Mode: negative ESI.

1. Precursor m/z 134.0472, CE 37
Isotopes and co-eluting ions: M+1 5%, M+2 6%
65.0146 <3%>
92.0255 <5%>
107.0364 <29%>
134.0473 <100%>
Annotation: [M-H]- of C5H5N5: Adenine, Nc1nc[nH]c2ncnc1-2. Observed at 31.8 min.
Peaks:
- 134.0473 C5H4N5- precursor
- 107.0364 C4H3N4- loss of HCN
- 92.0255 C4H2N3- loss of CH2N2
- 65.0146 C3HN2- loss of C2H3N3
Candidates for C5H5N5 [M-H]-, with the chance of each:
- 0.95 Adenine, Nc1nc[nH]c2ncnc1-2
- 0.05 other

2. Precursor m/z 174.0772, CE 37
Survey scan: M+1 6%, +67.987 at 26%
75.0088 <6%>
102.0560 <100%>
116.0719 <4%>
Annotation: Ion C7H12NO4-, likely [M-H]- of C7H13NO4; structure open. Observed at 31.9 min.
Peaks:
- 102.0560 C4H8NO2- loss of C3H4O2
- 75.0088 C2H3O3- loss of C5H9NO

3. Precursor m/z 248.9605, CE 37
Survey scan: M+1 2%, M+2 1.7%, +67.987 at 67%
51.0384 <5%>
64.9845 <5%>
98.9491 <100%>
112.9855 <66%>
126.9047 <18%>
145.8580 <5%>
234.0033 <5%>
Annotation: Unknown. Observed at 31.9 min.

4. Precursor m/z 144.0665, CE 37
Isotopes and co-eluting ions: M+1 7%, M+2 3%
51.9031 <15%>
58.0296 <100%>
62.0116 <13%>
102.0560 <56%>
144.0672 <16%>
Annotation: Ion C6H10NO3-, likely [M-H]- of C6H11NO3; structure open. Class: Carboxylic acids and derivatives. Observed at 31.9 min.
Peaks:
- 144.0672 C6H10NO3- precursor
- 102.0560 C4H8NO2- loss of C2H2O
- 58.0296 C2H4NO- loss of C4H6O2
Candidates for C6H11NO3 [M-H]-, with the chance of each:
- 0.48 4-acetamidobutanoate, CC(=O)NCCCC(=O)O
- 0.12 2-acetamidobutanoic acid, CCC(NC(C)=O)C(=O)O
- 0.40 other

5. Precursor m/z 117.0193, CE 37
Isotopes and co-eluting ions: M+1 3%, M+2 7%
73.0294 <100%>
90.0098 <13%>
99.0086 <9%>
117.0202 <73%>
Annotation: Ion C4H5O4-, likely [M-H]- of C4H6O4; structure open. Observed at 31.9 min.
Peaks:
- 117.0202 C4H5O4- precursor
- 99.0086 C4H3O3- loss of H2O
- 73.0294 C3H5O2- loss of CO2
Candidates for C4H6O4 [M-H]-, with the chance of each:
- 0.30 Succinic acid, O=C(O)CCC(=O)O
- 0.04 Methylmalonic acid, CC(C(=O)O)C(=O)O
- 0.66 other

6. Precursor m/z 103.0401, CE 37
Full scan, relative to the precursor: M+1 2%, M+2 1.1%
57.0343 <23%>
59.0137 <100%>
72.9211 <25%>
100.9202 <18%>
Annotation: The ion is C4H7O3-. Observed at 31.9 min.
Peaks:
- 59.0137 C2H3O2- loss of C2H4O
- 57.0343 C3H5O- loss of CH2O2

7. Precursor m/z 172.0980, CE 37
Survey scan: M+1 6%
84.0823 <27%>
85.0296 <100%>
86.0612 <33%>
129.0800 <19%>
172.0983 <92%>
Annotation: The ion is C8H14NO3-. Observed at 32.0 min.
Peaks:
- 172.0983 C8H14NO3- precursor
- 86.0612 C4H8NO- loss of C4H6O2
- 85.0296 C4H5O2- loss of C4H9NO
- 84.0823 C5H10N- loss of C3H4O3

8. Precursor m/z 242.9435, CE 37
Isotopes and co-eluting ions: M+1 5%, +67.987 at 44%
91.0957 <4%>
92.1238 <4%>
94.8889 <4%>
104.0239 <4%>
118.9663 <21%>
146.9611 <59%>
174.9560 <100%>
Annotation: Not annotated. Observed at 32.0 min.

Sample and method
Source: Mus musculus
MS platform: Thermo Q Exactive Plus Orbitrap
Preparation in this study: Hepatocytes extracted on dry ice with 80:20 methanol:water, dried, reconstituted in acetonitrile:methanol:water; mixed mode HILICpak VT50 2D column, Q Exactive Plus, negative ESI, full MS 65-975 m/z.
Sample metadata: treatment: 5 mM glutamine resupply after glutamine-free medium; genotype: GLS2 knockout; time: 60 min after glutamine; material: primary hepatocytes; chromatography: Other; HILICpak VT50 2D column (150 mm x 2.0 mm, 5 µm particle size, Shodex, Japan)
Study: GLS2KO vs WT mouse hepatocytes
